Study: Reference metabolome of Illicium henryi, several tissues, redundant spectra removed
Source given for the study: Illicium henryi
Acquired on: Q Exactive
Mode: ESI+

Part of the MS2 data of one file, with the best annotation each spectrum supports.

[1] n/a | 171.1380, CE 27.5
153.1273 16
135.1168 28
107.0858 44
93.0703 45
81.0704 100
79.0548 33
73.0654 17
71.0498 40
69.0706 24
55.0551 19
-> Ion formula C10H19O2+; adduct and structure open. (p = 1.00).
Annotated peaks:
m/z 55.0551 C4H7+ (loss of C6H12O2)
m/z 69.0706 C5H9+ (loss of C5H10O2)
m/z 71.0498 C4H7O+ (loss of C6H12O)
m/z 73.0654 C4H9O+ (loss of C6H10O)
m/z 79.0548 C6H7+ (loss of C4H12O2)
m/z 81.0704 C6H9+ (loss of C4H10O2)
m/z 93.0703 C7H9+ (loss of C3H10O2)
m/z 107.0858 C8H11+ (loss of C2H8O2)
m/z 135.1168 C10H15+ (loss of 2 H2O)
m/z 153.1273 C10H17O+ (loss of H2O)

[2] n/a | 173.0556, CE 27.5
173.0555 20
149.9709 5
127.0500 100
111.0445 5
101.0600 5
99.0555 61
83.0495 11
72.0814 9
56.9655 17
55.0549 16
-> Ion formula C6H9N2O4+; adduct and structure open. (p = 0.99).
Annotated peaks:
m/z 55.0549 C4H7+ (loss of C2H2N2O4)
m/z 83.0495 C5H7O+ (loss of CH2N2O3)
m/z 99.0555 C4H7N2O+ (loss of C2H2O3)
m/z 127.0500 C5H7N2O2+ (loss of CH2O2)
m/z 173.0555 C6H9N2O4+ (precursor)

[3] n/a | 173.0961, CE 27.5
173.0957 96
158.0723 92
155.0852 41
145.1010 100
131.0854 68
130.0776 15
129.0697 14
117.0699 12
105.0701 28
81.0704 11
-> Ion formula C12H13O+; adduct and structure open. (p = 0.99).
Annotated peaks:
m/z 81.0704 C6H9+ (loss of C6H4O)
m/z 105.0701 C8H9+ (loss of C4H4O)
m/z 117.0699 C9H9+ (loss of C3H4O)
m/z 129.0697 C10H9+ (loss of C2H4O)
m/z 130.0776 C10H10+•
m/z 131.0854 C10H11+ (loss of C2H2O)
m/z 145.1010 C11H13+ (loss of CO)
m/z 155.0852 C12H11+ (loss of H2O)
m/z 158.0723 C11H10O+•
m/z 173.0957 C12H13O+ (precursor)

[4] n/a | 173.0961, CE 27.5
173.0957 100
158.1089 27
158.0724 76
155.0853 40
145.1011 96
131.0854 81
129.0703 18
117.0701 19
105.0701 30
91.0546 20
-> Ion formula C12H13O+; adduct and structure open. (p = 1.00).
Annotated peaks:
m/z 91.0546 C7H7+ (loss of C5H6O)
m/z 105.0701 C8H9+ (loss of C4H4O)
m/z 117.0701 C9H9+ (loss of C3H4O)
m/z 129.0703 C10H9+ (loss of C2H4O)
m/z 131.0854 C10H11+ (loss of C2H2O)
m/z 145.1011 C11H13+ (loss of CO)
m/z 155.0853 C12H11+ (loss of H2O)
m/z 158.0724 C11H10O+•
m/z 173.0957 C12H13O+ (precursor)

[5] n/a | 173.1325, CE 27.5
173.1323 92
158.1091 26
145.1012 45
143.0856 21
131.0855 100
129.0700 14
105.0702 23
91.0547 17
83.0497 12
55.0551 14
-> Ion formula C13H17+; adduct and structure open. (p = 1.00).
Annotated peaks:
m/z 55.0551 C4H7+ (loss of C9H10)
m/z 91.0547 C7H7+ (loss of C6H10)
m/z 105.0702 C8H9+ (loss of C5H8)
m/z 129.0700 C10H9+ (loss of C3H8)
m/z 131.0855 C10H11+ (loss of C3H6)
m/z 143.0856 C11H11+ (loss of C2H6)
m/z 145.1012 C11H13+ (loss of C2H4)
m/z 158.1091 C12H14+•
m/z 173.1323 C13H17+ (precursor)

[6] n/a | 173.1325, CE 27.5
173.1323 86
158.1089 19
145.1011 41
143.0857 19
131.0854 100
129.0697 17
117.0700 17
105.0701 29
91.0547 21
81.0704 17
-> Ion formula C13H17+; adduct and structure open. (p = 1.00).
Annotated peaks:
m/z 81.0704 C6H9+ (loss of C7H8)
m/z 91.0547 C7H7+ (loss of C6H10)
m/z 105.0701 C8H9+ (loss of C5H8)
m/z 117.0700 C9H9+ (loss of C4H8)
m/z 129.0697 C10H9+ (loss of C3H8)
m/z 131.0854 C10H11+ (loss of C3H6)
m/z 143.0857 C11H11+ (loss of C2H6)
m/z 145.1011 C11H13+ (loss of C2H4)
m/z 158.1089 C12H14+•
m/z 173.1323 C13H17+ (precursor)

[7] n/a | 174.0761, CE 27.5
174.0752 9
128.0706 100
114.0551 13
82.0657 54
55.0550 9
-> Ion C7H12NO4+, likely [M+H]+ of C7H11NO4; structure open. Class: Carboxylic acids and derivatives. (p = 0.93).
Annotated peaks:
m/z 55.0550 C4H7+ (loss of C3H5NO4)
m/z 82.0657 C5H8N+ (loss of C2H4O4)
m/z 114.0551 C5H8NO2+ (loss of C2H4O2)
m/z 128.0706 C6H10NO2+ (loss of CH2O2)
m/z 174.0752 C7H12NO4+ (precursor)
Chance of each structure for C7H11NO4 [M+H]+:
0.13 2,6-Piperidinedicarboxylic acid, O=C(O)C1CCCC(C(=O)O)N1
0.87 something else

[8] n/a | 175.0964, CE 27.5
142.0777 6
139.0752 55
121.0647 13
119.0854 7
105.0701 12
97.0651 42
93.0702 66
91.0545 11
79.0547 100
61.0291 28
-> Ion C8H15O4+, likely [M+H]+ of C8H14O4; structure open. (p = 0.84).
Annotated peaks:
m/z 61.0291 C2H5O2+ (loss of C6H10O2)
m/z 79.0547 C6H7+ (loss of C2H8O4)
m/z 91.0545 C7H7+ (loss of CH8O4)
m/z 93.0702 C7H9+ (loss of CH6O4)
m/z 97.0651 C6H9O+ (loss of C2H6O3)
m/z 121.0647 C8H9O+ (loss of 3 H2O)
m/z 139.0752 C8H11O2+ (loss of 2 H2O)
Chance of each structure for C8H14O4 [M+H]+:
0.08 2-(1,4-dihydroxycyclohexyl)acetic acid, O=C(O)CC1(O)CCC(O)CC1
0.04 2-(2,5-dihydroxycyclohexyl)acetic acid, O=C(O)CC1CC(O)CCC1O
0.04 2-(2,4-dihydroxycyclohexyl)acetic acid, O=C(O)CC1CCC(O)CC1O
0.84 something else

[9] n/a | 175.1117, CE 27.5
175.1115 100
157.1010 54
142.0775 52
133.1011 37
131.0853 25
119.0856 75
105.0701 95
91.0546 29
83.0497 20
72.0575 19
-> Ion formula C12H15O+; adduct and structure open. (p = 1.00).
Annotated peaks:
m/z 83.0497 C5H7O+ (loss of C7H8)
m/z 91.0546 C7H7+ (loss of C5H8O)
m/z 105.0701 C8H9+ (loss of C4H6O)
m/z 119.0856 C9H11+ (loss of C3H4O)
m/z 131.0853 C10H11+ (loss of C2H4O)
m/z 133.1011 C10H13+ (loss of C2H2O)
m/z 142.0775 C11H10+•
m/z 157.1010 C12H13+ (loss of H2O)
m/z 175.1115 C12H15O+ (precursor)

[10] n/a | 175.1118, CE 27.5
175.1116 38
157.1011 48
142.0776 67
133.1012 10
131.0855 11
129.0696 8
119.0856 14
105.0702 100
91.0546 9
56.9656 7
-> Ion formula C12H15O+; adduct and structure open. (p = 1.00).
Annotated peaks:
m/z 91.0546 C7H7+ (loss of C5H8O)
m/z 105.0702 C8H9+ (loss of C4H6O)
m/z 119.0856 C9H11+ (loss of C3H4O)
m/z 129.0696 C10H9+ (loss of C2H6O)
m/z 131.0855 C10H11+ (loss of C2H4O)
m/z 133.1012 C10H13+ (loss of C2H2O)
m/z 142.0776 C11H10+•
m/z 157.1011 C12H13+ (loss of H2O)
m/z 175.1116 C12H15O+ (precursor)
Chance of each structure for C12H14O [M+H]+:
0.19 Cc1ccc2c(c1)C(=O)CCC2C
0.81 something else

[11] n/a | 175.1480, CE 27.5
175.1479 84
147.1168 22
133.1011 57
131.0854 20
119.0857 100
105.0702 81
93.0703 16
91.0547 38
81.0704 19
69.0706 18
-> Ion formula C13H19+; adduct and structure open. (p = 1.00).
Annotated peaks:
m/z 69.0706 C5H9+ (loss of C8H10)
m/z 81.0704 C6H9+ (loss of C7H10)
m/z 91.0547 C7H7+ (loss of C6H12)
m/z 93.0703 C7H9+ (loss of C6H10)
m/z 105.0702 C8H9+ (loss of C5H10)
m/z 119.0857 C9H11+ (loss of C4H8)
m/z 131.0854 C10H11+ (loss of C3H8)
m/z 133.1011 C10H13+ (loss of C3H6)
m/z 147.1168 C11H15+ (loss of C2H4)
m/z 175.1479 C13H19+ (precursor)
Chance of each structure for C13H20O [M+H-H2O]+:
0.12 2,5,5-trimethyl-1,3,6,7-tetrahydronaphthalen-2-ol, CC1(O)CC=C2C(=CCCC2(C)C)C1
0.03 CC1=CC2=CC(O)CC(C)(C)C2CC1 (in silico)
0.85 something else

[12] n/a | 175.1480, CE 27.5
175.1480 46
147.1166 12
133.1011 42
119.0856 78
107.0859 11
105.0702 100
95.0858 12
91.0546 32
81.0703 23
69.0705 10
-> Ion formula C13H19+; adduct and structure open. (p = 1.00).
Annotated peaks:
m/z 69.0705 C5H9+ (loss of C8H10)
m/z 81.0703 C6H9+ (loss of C7H10)
m/z 91.0546 C7H7+ (loss of C6H12)
m/z 95.0858 C7H11+ (loss of C6H8)
m/z 105.0702 C8H9+ (loss of C5H10)
m/z 107.0859 C8H11+ (loss of C5H8)
m/z 119.0856 C9H11+ (loss of C4H8)
m/z 133.1011 C10H13+ (loss of C3H6)
m/z 147.1166 C11H15+ (loss of C2H4)
m/z 175.1480 C13H19+ (precursor)
Chance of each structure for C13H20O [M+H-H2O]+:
0.12 2,5,5-trimethyl-1,3,6,7-tetrahydronaphthalen-2-ol, CC1(O)CC=C2C(=CCCC2(C)C)C1
0.03 CC1=CC2=CC(O)CC(C)(C)C2CC1 (in silico)
0.85 something else

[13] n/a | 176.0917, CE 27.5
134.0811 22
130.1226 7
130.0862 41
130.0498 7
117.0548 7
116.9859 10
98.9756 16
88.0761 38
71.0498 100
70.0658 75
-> Ion C7H14NO4+, likely [M+H]+ of C7H13NO4; structure open. (p = 0.97).
Annotated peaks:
m/z 70.0658 C4H8N+ (loss of C3H6O4)
m/z 71.0498 C4H7O+ (loss of C3H7NO3)
m/z 88.0761 C4H10NO+ (loss of C3H4O3)
m/z 117.0548 C5H9O3+ (loss of C2H5NO)
m/z 130.0498 C5H8NO3+ (loss of C2H6O)
m/z 130.0862 C6H12NO2+ (loss of CH2O2)
m/z 134.0811 C5H12NO3+ (loss of C2H2O)
Chance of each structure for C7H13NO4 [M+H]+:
0.11 5-acetamido-2-hydroxypentanoic acid, CC(=O)NCCCC(O)C(=O)O
0.07 2-acetamido-5-hydroxypentanoic acid, CC(=O)NC(CCCO)C(=O)O (in silico)
0.82 something else

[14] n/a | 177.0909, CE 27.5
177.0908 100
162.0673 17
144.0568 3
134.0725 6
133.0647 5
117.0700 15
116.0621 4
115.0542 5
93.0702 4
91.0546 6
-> Ion formula C11H13O2+; adduct and structure open. (p = 1.00).
Annotated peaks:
m/z 91.0546 C7H7+ (loss of C4H6O2)
m/z 93.0702 C7H9+ (loss of C4H4O2)
m/z 115.0542 C9H7+ (loss of C2H6O2)
m/z 116.0621 C9H8+•
m/z 117.0700 C9H9+ (loss of C2H4O2)
m/z 133.0647 C9H9O+ (loss of C2H4O)
m/z 134.0725 C9H10O+•
m/z 144.0568 C10H8O+•
m/z 162.0673 C10H10O2+•
m/z 177.0908 C11H13O2+ (precursor)

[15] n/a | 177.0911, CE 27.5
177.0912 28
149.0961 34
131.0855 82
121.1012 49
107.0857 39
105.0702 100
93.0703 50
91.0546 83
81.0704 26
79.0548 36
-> Ion formula C11H13O2+; adduct and structure open. (p = 1.00).
Annotated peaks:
m/z 79.0548 C6H7+ (loss of C5H6O2)
m/z 81.0704 C6H9+ (loss of C5H4O2)
m/z 91.0546 C7H7+ (loss of C4H6O2)
m/z 93.0703 C7H9+ (loss of C4H4O2)
m/z 105.0702 C8H9+ (loss of C3H4O2)
m/z 107.0857 C8H11+ (loss of C3H2O2)
m/z 121.1012 C9H13+ (loss of C2O2)
m/z 131.0855 C10H11+ (loss of CH2O2)
m/z 149.0961 C10H13O+ (loss of CO)
m/z 177.0912 C11H13O2+ (precursor)

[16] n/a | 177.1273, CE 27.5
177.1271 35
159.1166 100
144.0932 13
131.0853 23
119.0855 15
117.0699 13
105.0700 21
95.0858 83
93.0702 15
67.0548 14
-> Ion formula C12H17O+; adduct and structure open. (p = 1.00).
Annotated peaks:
m/z 67.0548 C5H7+ (loss of C7H10O)
m/z 93.0702 C7H9+ (loss of C5H8O)
m/z 95.0858 C7H11+ (loss of C5H6O)
m/z 105.0700 C8H9+ (loss of C4H8O)
m/z 117.0699 C9H9+ (loss of C3H8O)
m/z 119.0855 C9H11+ (loss of C3H6O)
m/z 131.0853 C10H11+ (loss of C2H6O)
m/z 144.0932 C11H12+•
m/z 159.1166 C12H15+ (loss of H2O)
m/z 177.1271 C12H17O+ (precursor)

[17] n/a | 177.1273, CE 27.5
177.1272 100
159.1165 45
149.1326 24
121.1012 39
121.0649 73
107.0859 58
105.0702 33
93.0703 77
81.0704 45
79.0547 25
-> Ion formula C12H17O+; adduct and structure open. (p = 1.00).
Annotated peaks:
m/z 79.0547 C6H7+ (loss of C6H10O)
m/z 81.0704 C6H9+ (loss of C6H8O)
m/z 93.0703 C7H9+ (loss of C5H8O)
m/z 105.0702 C8H9+ (loss of C4H8O)
m/z 107.0859 C8H11+ (loss of C4H6O)
m/z 121.0649 C8H9O+ (loss of C4H8)
m/z 121.1012 C9H13+ (loss of C3H4O)
m/z 149.1326 C11H17+ (loss of CO)
m/z 159.1165 C12H15+ (loss of H2O)
m/z 177.1272 C12H17O+ (precursor)

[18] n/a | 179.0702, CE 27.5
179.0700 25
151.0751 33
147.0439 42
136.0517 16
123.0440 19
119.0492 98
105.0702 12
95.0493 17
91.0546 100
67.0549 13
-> Ion formula C10H11O3+; adduct and structure open. (p = 1.00).
Annotated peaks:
m/z 67.0549 C5H7+ (loss of C5H4O3)
m/z 91.0546 C7H7+ (loss of C3H4O3)
m/z 95.0493 C6H7O+ (loss of C4H4O2)
m/z 105.0702 C8H9+ (loss of C2H2O3)
m/z 119.0492 C8H7O+ (loss of C2H4O2)
m/z 123.0440 C7H7O2+ (loss of C3H4O)
m/z 136.0517 C8H8O2+•
m/z 147.0439 C9H7O2+ (loss of CH4O)
m/z 151.0751 C9H11O2+ (loss of CO)
m/z 179.0700 C10H11O3+ (precursor)
Chance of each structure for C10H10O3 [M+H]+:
0.06 Coniferyl aldehyde, COc1cc(C=CC=O)ccc1O
0.05 CC=CC1=CC(=O)C(OC)=CC1=O (in silico)
0.89 something else

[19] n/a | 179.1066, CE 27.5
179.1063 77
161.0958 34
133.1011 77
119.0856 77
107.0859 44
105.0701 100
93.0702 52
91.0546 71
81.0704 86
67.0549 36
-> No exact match. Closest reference: Dihydrojasmonic Acid, CCCCCC1C(=O)CCC1CC(=O)O ([M+H-2H2O]+ 177.1274), shifted by +1.9793 (+O -CH2). Ion formula C11H15O2+. Treat the relationship as a lead only.
Annotated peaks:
m/z 67.0549 C5H7+ (loss of C6H8O2)
m/z 81.0704 C6H9+ (loss of C5H6O2)
m/z 91.0546 C7H7+ (loss of C4H8O2)
m/z 93.0702 C7H9+ (loss of C4H6O2)
m/z 105.0701 C8H9+ (loss of C3H6O2)
m/z 107.0859 C8H11+ (loss of C3H4O2)
m/z 119.0856 C9H11+ (loss of C2H4O2)
m/z 133.1011 C10H13+ (loss of CH2O2)
m/z 161.0958 C11H13O+ (loss of H2O)
m/z 179.1063 C11H15O2+ (precursor)

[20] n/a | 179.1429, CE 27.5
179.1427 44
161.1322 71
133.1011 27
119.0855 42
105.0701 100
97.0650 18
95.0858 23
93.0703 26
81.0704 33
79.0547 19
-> Ion formula C12H19O+; adduct and structure open. (p = 1.00).
Annotated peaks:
m/z 79.0547 C6H7+ (loss of C6H12O)
m/z 81.0704 C6H9+ (loss of C6H10O)
m/z 93.0703 C7H9+ (loss of C5H10O)
m/z 95.0858 C7H11+ (loss of C5H8O)
m/z 97.0650 C6H9O+ (loss of C6H10)
m/z 105.0701 C8H9+ (loss of C4H10O)
m/z 119.0855 C9H11+ (loss of C3H8O)
m/z 133.1011 C10H13+ (loss of C2H6O)
m/z 161.1322 C12H17+ (loss of H2O)
m/z 179.1427 C12H19O+ (precursor)
Chance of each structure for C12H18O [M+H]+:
0.11 2-(cyclohexen-1-yl)cyclohexan-1-one, O=C1CCCCC1C1=CCCCC1
0.89 something else

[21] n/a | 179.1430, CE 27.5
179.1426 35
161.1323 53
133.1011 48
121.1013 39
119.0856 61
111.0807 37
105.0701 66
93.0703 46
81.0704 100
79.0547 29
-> Ion formula C12H19O+; adduct and structure open. (p = 1.00).
Annotated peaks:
m/z 79.0547 C6H7+ (loss of C6H12O)
m/z 81.0704 C6H9+ (loss of C6H10O)
m/z 93.0703 C7H9+ (loss of C5H10O)
m/z 105.0701 C8H9+ (loss of C4H10O)
m/z 111.0807 C7H11O+ (loss of C5H8)
m/z 119.0856 C9H11+ (loss of C3H8O)
m/z 121.1013 C9H13+ (loss of C3H6O)
m/z 133.1011 C10H13+ (loss of C2H6O)
m/z 161.1323 C12H17+ (loss of H2O)
m/z 179.1426 C12H19O+ (precursor)
Chance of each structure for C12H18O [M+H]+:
0.11 2-(cyclohexen-1-yl)cyclohexan-1-one, O=C1CCCCC1C1=CCCCC1
0.89 something else

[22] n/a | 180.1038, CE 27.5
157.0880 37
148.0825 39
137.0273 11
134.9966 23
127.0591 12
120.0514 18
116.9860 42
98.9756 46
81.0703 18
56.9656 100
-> No annotation.

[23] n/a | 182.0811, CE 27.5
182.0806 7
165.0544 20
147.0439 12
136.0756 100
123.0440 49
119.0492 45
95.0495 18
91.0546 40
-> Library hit: Tyrosine; C9H11NO3; [M+H]+; NC(Cc1ccc(O)cc1)C(=O)O. Belongs to Carboxylic acids and derivatives.
Annotated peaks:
m/z 91.0546 C7H7+ (loss of C2H5NO3)
m/z 95.0495 C6H7O+ (loss of C3H5NO2)
m/z 119.0492 C8H7O+ (loss of CH5NO2)
m/z 123.0440 C7H7O2+ (loss of C2H5NO)
m/z 136.0756 C8H10NO+ (loss of CH2O2)
m/z 147.0439 C9H7O2+ (loss of H2O + NH3)
m/z 165.0544 C9H9O3+ (loss of NH3)
m/z 182.0806 C9H12NO3+ (precursor)

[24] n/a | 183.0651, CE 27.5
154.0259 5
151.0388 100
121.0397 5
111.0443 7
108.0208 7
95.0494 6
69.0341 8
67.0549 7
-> Ion C9H11O4+, likely [M+H]+ of C9H10O4; structure open. Class: Benzene and substituted derivatives. (p = 0.96).
Annotated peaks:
m/z 67.0549 C5H7+ (loss of C4H4O4)
m/z 69.0341 C4H5O+ (loss of C5H6O3)
m/z 95.0494 C6H7O+ (loss of C3H4O3)
m/z 111.0443 C6H7O2+ (loss of C3H4O2)
m/z 151.0388 C8H7O3+ (loss of CH4O)

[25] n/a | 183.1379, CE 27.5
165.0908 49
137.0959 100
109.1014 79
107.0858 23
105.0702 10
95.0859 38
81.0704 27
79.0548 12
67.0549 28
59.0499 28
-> Ion C11H19O2+, likely [M+H]+ of C11H18O2; structure open. (p = 0.94).
Annotated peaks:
m/z 59.0499 C3H7O+ (loss of C8H12O)
m/z 67.0549 C5H7+ (loss of C6H12O2)
m/z 79.0548 C6H7+ (loss of C5H12O2)
m/z 81.0704 C6H9+ (loss of C5H10O2)
m/z 95.0859 C7H11+ (loss of C4H8O2)
m/z 105.0702 C8H9+ (loss of C3H10O2)
m/z 107.0858 C8H11+ (loss of C3H8O2)
m/z 109.1014 C8H13+ (loss of C3H6O2)
m/z 137.0959 C9H13O+ (loss of C2H6O)

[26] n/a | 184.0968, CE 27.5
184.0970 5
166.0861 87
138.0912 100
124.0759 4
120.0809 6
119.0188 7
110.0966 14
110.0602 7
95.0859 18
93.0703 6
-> Ion C9H14NO3+, likely [M+H]+ of C9H13NO3; structure open. (p = 0.75).
Annotated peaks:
m/z 93.0703 C7H9+ (loss of C2H5NO3)
m/z 95.0859 C7H11+ (loss of C2H3NO3)
m/z 110.0602 C6H8NO+ (loss of C3H6O2)
m/z 110.0966 C7H12N+ (loss of C2H2O3)
m/z 120.0809 C8H10N+ (loss of CH2O2 + H2O)
m/z 124.0759 C7H10NO+ (loss of C2H4O2)
m/z 138.0912 C8H12NO+ (loss of CH2O2)
m/z 166.0861 C9H12NO2+ (loss of H2O)
m/z 184.0970 C9H14NO3+ (precursor)

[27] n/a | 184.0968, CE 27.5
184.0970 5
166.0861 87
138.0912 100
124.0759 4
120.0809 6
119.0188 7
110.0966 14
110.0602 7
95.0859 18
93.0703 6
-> Ion C9H14NO3+, likely [M+H]+ of C9H13NO3; structure open. (p = 0.75).
Annotated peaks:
m/z 93.0703 C7H9+ (loss of C2H5NO3)
m/z 95.0859 C7H11+ (loss of C2H3NO3)
m/z 110.0602 C6H8NO+ (loss of C3H6O2)
m/z 110.0966 C7H12N+ (loss of C2H2O3)
m/z 120.0809 C8H10N+ (loss of CH2O2 + H2O)
m/z 124.0759 C7H10NO+ (loss of C2H4O2)
m/z 138.0912 C8H12NO+ (loss of CH2O2)
m/z 166.0861 C9H12NO2+ (loss of H2O)
m/z 184.0970 C9H14NO3+ (precursor)

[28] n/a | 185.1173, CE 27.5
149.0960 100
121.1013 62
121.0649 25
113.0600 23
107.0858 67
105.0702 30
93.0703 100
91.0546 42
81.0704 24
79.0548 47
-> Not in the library, but it fragments like Loliolide (CC1(C)CC(O)CC2(C)OC(=O)C=C12) offset by -12.0000 = -C. That gives C10H16O3 ([M+H]+). The link is tentative.
Annotated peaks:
m/z 79.0548 C6H7+ (loss of C4H10O3)
m/z 81.0704 C6H9+ (loss of C4H8O3)
m/z 91.0546 C7H7+ (loss of C3H10O3)
m/z 93.0703 C7H9+ (loss of C3H8O3)
m/z 105.0702 C8H9+ (loss of C2H8O3)
m/z 107.0858 C8H11+ (loss of C2H6O3)
m/z 121.0649 C8H9O+ (loss of C2H8O2)
m/z 121.1013 C9H13+ (loss of CH2O2 + H2O)
m/z 149.0960 C10H13O+ (loss of 2 H2O)

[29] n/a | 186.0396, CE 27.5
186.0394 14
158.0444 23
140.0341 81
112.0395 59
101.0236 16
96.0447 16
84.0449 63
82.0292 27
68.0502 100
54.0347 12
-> Ion formula C7H8NO5+; adduct and structure open. (p = 1.00).
Annotated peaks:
m/z 54.0347 C3H4N+ (loss of C4H4O5)
m/z 68.0502 C4H6N+ (loss of C3H2O5)
m/z 82.0292 C4H4NO+ (loss of C3H4O4)
m/z 84.0449 C4H6NO+ (loss of C3H2O4)
m/z 96.0447 C5H6NO+ (loss of C2H2O4)
m/z 101.0236 C4H5O3+ (loss of C3H3NO2)
m/z 112.0395 C5H6NO2+ (loss of C2H2O3)
m/z 140.0341 C6H6NO3+ (loss of CH2O2)
m/z 158.0444 C6H8NO4+ (loss of CO)
m/z 186.0394 C7H8NO5+ (precursor)

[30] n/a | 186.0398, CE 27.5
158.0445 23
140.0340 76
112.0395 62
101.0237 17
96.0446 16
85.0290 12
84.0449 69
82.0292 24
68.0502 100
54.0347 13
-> Ion formula C7H8NO5+; adduct and structure open. (p = 1.00).
Annotated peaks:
m/z 54.0347 C3H4N+ (loss of C4H4O5)
m/z 68.0502 C4H6N+ (loss of C3H2O5)
m/z 82.0292 C4H4NO+ (loss of C3H4O4)
m/z 84.0449 C4H6NO+ (loss of C3H2O4)
m/z 85.0290 C4H5O2+ (loss of C3H3NO3)
m/z 96.0446 C5H6NO+ (loss of C2H2O4)
m/z 101.0237 C4H5O3+ (loss of C3H3NO2)
m/z 112.0395 C5H6NO2+ (loss of C2H2O3)
m/z 140.0340 C6H6NO3+ (loss of CH2O2)
m/z 158.0445 C6H8NO4+ (loss of CO)

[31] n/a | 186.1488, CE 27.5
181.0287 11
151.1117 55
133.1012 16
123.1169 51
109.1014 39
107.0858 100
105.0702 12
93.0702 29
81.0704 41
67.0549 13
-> Ion C10H20NO2+, likely [M+NH4]+ of C10H16O2; structure open. (p = 1.00).
Annotated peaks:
m/z 67.0549 C5H7+ (loss of C5H13NO2)
m/z 81.0704 C6H9+ (loss of C4H11NO2)
m/z 93.0702 C7H9+ (loss of C3H11NO2)
m/z 105.0702 C8H9+ (loss of C2H11NO2)
m/z 107.0858 C8H11+ (loss of C2H9NO2)
m/z 109.1014 C8H13+ (loss of C2H7NO2)
m/z 123.1169 C9H15+ (loss of CH5NO2)
m/z 133.1012 C10H13+ (loss of 2 H2O + NH3)
m/z 151.1117 C10H15O+ (loss of H2O + NH3)
Chance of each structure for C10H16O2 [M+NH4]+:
0.11 Massoia lactone, CCCCCC1CC=CC(=O)O1
0.04 6-oxocineole, CC12CCC(CC1=O)C(C)(C)O2
0.03 Cyclohexanol, 1-acetyl-2-ethylidene-, CC=C1CCCCC1(O)C(C)=O
0.82 something else

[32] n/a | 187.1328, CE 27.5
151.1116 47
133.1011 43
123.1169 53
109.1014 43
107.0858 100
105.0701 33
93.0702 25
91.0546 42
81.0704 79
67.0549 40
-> Ion formula C10H19O3+; adduct and structure open. (p = 1.00).
Annotated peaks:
m/z 67.0549 C5H7+ (loss of C5H12O3)
m/z 81.0704 C6H9+ (loss of C4H10O3)
m/z 91.0546 C7H7+ (loss of C3H12O3)
m/z 93.0702 C7H9+ (loss of C3H10O3)
m/z 105.0701 C8H9+ (loss of C2H10O3)
m/z 107.0858 C8H11+ (loss of C2H8O3)
m/z 109.1014 C8H13+ (loss of C2H6O3)
m/z 123.1169 C9H15+ (loss of CH2O2 + H2O)
m/z 133.1011 C10H13+ (loss of 3 H2O)
m/z 151.1116 C10H15O+ (loss of 2 H2O)

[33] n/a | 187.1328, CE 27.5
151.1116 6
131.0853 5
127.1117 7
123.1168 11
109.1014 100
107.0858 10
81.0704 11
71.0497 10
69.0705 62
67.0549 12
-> Level 3: related to the [M+H]+ ion of 6-[(2Z)-pent-2-en-1-yl]oxan-2-one, CCC=CCC1CCCC(=O)O1, with +H2O (+18.0106 Da). That gives C10H19O3+. Suggests water added: a hydrated form, or a less dehydrated ion of the same compound. The formula is firmer than the structure.
Annotated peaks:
m/z 67.0549 C5H7+ (loss of C5H12O3)
m/z 69.0705 C5H9+ (loss of C5H10O3)
m/z 71.0497 C4H7O+ (loss of C6H12O2)
m/z 81.0704 C6H9+ (loss of C4H10O3)
m/z 107.0858 C8H11+ (loss of C2H8O3)
m/z 109.1014 C8H13+ (loss of C2H6O3)
m/z 123.1168 C9H15+ (loss of CH2O2 + H2O)
m/z 127.1117 C8H15O+ (loss of C2H4O2)
m/z 151.1116 C10H15O+ (loss of 2 H2O)

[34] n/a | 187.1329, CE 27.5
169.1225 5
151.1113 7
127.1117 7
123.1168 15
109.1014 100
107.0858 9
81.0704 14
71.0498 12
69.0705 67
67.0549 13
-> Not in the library, but it fragments like 6-[(2Z)-pent-2-en-1-yl]oxan-2-one (CCC=CCC1CCCC(=O)O1) offset by +18.0106 = +H2O. That gives C10H19O3+. Probably water added: a hydrated form, or a less dehydrated ion of the same compound; the site is not known. The formula is firmer than the structure.
Annotated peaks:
m/z 67.0549 C5H7+ (loss of C5H12O3)
m/z 69.0705 C5H9+ (loss of C5H10O3)
m/z 71.0498 C4H7O+ (loss of C6H12O2)
m/z 81.0704 C6H9+ (loss of C4H10O3)
m/z 107.0858 C8H11+ (loss of C2H8O3)
m/z 109.1014 C8H13+ (loss of C2H6O3)
m/z 123.1168 C9H15+ (loss of CH2O2 + H2O)
m/z 127.1117 C8H15O+ (loss of C2H4O2)
m/z 151.1113 C10H15O+ (loss of 2 H2O)
m/z 169.1225 C10H17O2+ (loss of H2O)

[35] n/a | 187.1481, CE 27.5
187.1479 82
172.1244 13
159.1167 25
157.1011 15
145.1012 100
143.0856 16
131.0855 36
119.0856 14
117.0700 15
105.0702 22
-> Ion formula C14H19+; adduct and structure open. (p = 1.00).
Annotated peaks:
m/z 105.0702 C8H9+ (loss of C6H10)
m/z 117.0700 C9H9+ (loss of C5H10)
m/z 119.0856 C9H11+ (loss of C5H8)
m/z 131.0855 C10H11+ (loss of C4H8)
m/z 143.0856 C11H11+ (loss of C3H8)
m/z 145.1012 C11H13+ (loss of C3H6)
m/z 157.1011 C12H13+ (loss of C2H6)
m/z 159.1167 C12H15+ (loss of C2H4)
m/z 172.1244 C13H16+•
m/z 187.1479 C14H19+ (precursor)

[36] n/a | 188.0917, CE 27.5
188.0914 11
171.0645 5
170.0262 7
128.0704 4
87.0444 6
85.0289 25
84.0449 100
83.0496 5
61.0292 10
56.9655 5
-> Ion formula C8H14NO4+; adduct and structure open. (p = 1.00).
Annotated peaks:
m/z 61.0292 C2H5O2+ (loss of C6H9NO2)
m/z 83.0496 C5H7O+ (loss of C3H7NO3)
m/z 84.0449 C4H6NO+ (loss of C4H8O3)
m/z 85.0289 C4H5O2+ (loss of C4H9NO2)
m/z 87.0444 C4H7O2+ (loss of C4H7NO2)
m/z 128.0704 C6H10NO2+ (loss of C2H4O2)
m/z 171.0645 C8H11O4+ (loss of NH3)
m/z 188.0914 C8H14NO4+ (precursor)
Chance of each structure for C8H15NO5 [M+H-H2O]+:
0.44 2-(Acetylamino)-2,6-Dideoxy-Alpha-Galactopyranose, CC(=O)NC1C(O)OC(C)C(O)C1O
0.05 N-(3,4,5-trihydroxy-6-methyloxan-2-yl)acetamide, CC(=O)NC1OC(C)C(O)C(O)C1O
0.51 something else

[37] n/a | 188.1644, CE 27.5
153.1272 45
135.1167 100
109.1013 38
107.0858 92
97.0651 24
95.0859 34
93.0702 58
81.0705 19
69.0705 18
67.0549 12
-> Ion C10H22NO2+, likely [M+NH4]+ of C10H18O2; structure open. (p = 0.95).
Annotated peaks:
m/z 67.0549 C5H7+ (loss of C5H15NO2)
m/z 69.0705 C5H9+ (loss of C5H13NO2)
m/z 81.0705 C6H9+ (loss of C4H13NO2)
m/z 93.0702 C7H9+ (loss of C3H13NO2)
m/z 95.0859 C7H11+ (loss of C3H11NO2)
m/z 97.0651 C6H9O+ (loss of C4H13NO)
m/z 107.0858 C8H11+ (loss of C2H11NO2)
m/z 109.1013 C8H13+ (loss of C2H9NO2)
m/z 135.1167 C10H15+ (loss of 2 H2O + NH3)
m/z 153.1272 C10H17O+ (loss of H2O + NH3)
Chance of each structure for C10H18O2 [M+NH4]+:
0.11 2-exo-hydroxy-1,8-cineole, CC1(C)OC2(C)CCC1CC2O
0.11 Sobrerol, CC1=CCC(C(C)(C)O)CC1O
0.78 something else

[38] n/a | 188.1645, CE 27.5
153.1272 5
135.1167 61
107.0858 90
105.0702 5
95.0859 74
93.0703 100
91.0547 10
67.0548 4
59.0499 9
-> Ion C10H22NO2+, likely [M+NH4]+ of C10H18O2; structure open. (p = 0.93).
Annotated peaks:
m/z 59.0499 C3H7O+ (loss of C7H15NO)
m/z 67.0548 C5H7+ (loss of C5H15NO2)
m/z 91.0547 C7H7+ (loss of C3H15NO2)
m/z 93.0703 C7H9+ (loss of C3H13NO2)
m/z 95.0859 C7H11+ (loss of C3H11NO2)
m/z 107.0858 C8H11+ (loss of C2H11NO2)
m/z 135.1167 C10H15+ (loss of 2 H2O + NH3)
m/z 153.1272 C10H17O+ (loss of H2O + NH3)
Chance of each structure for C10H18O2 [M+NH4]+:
0.11 2-exo-hydroxy-1,8-cineole, CC1(C)OC2(C)CCC1CC2O
0.11 Sobrerol, CC1=CCC(C(C)(C)O)CC1O
0.78 something else
